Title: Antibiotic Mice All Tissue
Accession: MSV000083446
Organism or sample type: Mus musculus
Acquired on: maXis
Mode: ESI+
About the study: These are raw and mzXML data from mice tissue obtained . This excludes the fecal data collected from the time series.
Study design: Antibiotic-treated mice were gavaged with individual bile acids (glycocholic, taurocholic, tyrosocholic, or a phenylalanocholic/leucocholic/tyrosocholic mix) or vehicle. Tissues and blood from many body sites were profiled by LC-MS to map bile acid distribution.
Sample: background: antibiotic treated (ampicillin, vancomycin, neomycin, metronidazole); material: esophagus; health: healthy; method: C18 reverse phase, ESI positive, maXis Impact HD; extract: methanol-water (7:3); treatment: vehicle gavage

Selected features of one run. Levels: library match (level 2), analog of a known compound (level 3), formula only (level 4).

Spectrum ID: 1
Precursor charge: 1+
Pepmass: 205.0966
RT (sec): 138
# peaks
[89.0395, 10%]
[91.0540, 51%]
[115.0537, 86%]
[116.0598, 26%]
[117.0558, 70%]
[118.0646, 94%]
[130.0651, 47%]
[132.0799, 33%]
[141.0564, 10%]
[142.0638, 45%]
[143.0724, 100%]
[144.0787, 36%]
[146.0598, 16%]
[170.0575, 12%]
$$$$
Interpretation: [M+H]+, C11H12N2O2, NC(Cc1c[nH]c2ccccc12)C(=O)O, Tryptophan [level 2].
Annotated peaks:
146.0598 = C9H8NO+
143.0724 = C10H9N+•
132.0799 = C9H10N+ (*Cc1c[nH]c2ccccc12)
130.0651 = C9H8N+ indolylmethyl (quinolinium)
118.0646 = C8H8N+ (*c1c[nH]c2ccccc12)
115.0537 = C9H7+
91.0540 = C7H7+

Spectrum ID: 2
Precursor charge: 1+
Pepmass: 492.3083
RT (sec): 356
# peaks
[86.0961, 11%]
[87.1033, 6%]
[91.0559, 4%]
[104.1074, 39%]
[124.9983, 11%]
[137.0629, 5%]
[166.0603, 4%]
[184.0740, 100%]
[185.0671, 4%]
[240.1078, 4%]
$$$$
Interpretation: [M+H]+ of LPC 16:2, C24H46NO7P (rule-based lipid annotation).
Annotated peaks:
104.1074 = C5H14NO+
86.0961 = C5H12N+

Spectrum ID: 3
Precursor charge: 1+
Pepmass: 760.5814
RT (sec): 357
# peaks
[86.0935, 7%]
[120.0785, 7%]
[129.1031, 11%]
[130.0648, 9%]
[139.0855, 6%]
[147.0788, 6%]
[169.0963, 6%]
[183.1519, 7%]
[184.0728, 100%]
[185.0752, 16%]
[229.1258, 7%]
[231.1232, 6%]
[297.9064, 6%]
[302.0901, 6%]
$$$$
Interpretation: [M+H]+ of PC 34:1, C42H82NO8P (rule-based lipid annotation).
Annotated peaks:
231.1232 = C11H19O5+
130.0648 = C9H8N+
